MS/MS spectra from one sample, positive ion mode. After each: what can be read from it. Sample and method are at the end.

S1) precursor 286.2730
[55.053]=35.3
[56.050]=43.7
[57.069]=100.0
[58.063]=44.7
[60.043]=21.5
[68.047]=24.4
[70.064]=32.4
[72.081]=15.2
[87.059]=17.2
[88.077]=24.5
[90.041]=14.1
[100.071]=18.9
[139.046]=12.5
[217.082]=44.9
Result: The ion is C17H36NO2+. (p = 1.00). tR 2.2 min.
Fragment ions: 55.053: C4H7+; 56.050: C3H6N+; 57.069: C4H9+; 58.063: C3H8N+; 60.043: C2H6NO+; 70.064: C4H8N+; 72.081: C4H10N+; 88.077: C4H10NO+

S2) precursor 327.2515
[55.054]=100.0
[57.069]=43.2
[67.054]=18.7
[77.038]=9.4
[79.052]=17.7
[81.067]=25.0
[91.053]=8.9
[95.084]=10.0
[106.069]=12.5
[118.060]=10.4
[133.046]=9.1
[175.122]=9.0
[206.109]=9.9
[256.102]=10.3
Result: The ion is C19H35O4+. (p = 0.92). tR 2.3 min.
Fragment ions: 55.054: C4H7+; 57.069: C4H9+; 67.054: C5H7+; 77.038: C6H5+; 79.052: C6H7+; 91.053: C7H7+; 95.084: C7H11+

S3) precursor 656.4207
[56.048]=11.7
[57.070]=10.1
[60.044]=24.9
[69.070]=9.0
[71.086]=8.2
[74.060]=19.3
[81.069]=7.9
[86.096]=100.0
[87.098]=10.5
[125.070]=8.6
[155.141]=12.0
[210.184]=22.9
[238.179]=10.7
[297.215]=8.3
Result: The ion is C32H58N5O9+. Likely class: Peptidomimetics. (p = 0.94). tR 2.3 min.
Fragment ions: 56.048: C3H6N+; 57.070: C4H9+; 60.044: C2H6NO+; 69.070: C5H9+; 71.086: C5H11+; 74.060: C3H8NO+; 81.069: C6H9+; 86.096: C5H12N+; 125.070: C6H9N2O+; 210.184: C13H24NO+; 238.179: C14H24NO2+

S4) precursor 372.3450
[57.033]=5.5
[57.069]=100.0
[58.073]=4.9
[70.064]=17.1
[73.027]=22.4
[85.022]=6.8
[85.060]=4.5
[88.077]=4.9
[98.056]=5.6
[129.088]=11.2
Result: The ion is C22H46NO3+. (p = 0.99). tR 2.6 min.
Fragment ions: 57.033: C3H5O+; 57.069: C4H9+; 70.064: C4H8N+; 73.027: C3H5O2+; 88.077: C4H10NO+

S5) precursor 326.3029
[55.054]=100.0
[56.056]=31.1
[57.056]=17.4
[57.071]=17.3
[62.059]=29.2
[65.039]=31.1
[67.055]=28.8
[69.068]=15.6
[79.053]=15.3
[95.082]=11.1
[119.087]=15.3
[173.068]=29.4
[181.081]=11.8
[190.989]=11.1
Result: The ion is C20H40NO2+. (p = 0.98). tR 2.8 min.
Fragment ions: 55.054: C4H7+; 57.071: C4H9+; 62.059: C2H8NO+; 65.039: C5H5+; 67.055: C5H7+; 79.053: C6H7+; 119.087: C9H11+

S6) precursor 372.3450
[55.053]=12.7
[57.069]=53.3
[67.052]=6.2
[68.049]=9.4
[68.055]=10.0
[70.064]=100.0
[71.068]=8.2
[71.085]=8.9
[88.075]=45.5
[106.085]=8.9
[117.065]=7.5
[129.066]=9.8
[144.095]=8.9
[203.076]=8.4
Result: C22H46NO3+; most likely C22H45NO3 as [M+H]+. No structure assigned. (p = 0.96). tR 3.1 min.
Fragment ions: 55.053: C4H7+; 57.069: C4H9+; 68.049: C4H6N+; 70.064: C4H8N+; 71.085: C5H11+; 88.075: C4H10NO+; 106.085: C4H12NO2+
Structure candidates for C22H45NO3 [M+H]+, most likely first: 0.34 N,N-bis(2-hydroxyethyl)octadecanamide, CCCCCCCCCCCCCCCCCC(=O)N(CCO)CCO; 0.66 none of these

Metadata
Organism or sample type: Antarctic bacteria
Acquired on: Agilent QTOF
Study design: Antarctic bacterial strains were grown in several culture media and exposed to elicitors (sodium nitroprusside, lipopolysaccharide, coculture) to activate silent secondary metabolite production. Ethyl acetate extracts were profiled by LC-QTOF-MS/MS and molecular networking, with uninoculated media as controls.
Preparation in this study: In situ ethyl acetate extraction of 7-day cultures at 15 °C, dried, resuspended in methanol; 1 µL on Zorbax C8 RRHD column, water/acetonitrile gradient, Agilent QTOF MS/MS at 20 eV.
Sample: medium: M2; treatment: lipopolysaccharide (LPS)
Dataset: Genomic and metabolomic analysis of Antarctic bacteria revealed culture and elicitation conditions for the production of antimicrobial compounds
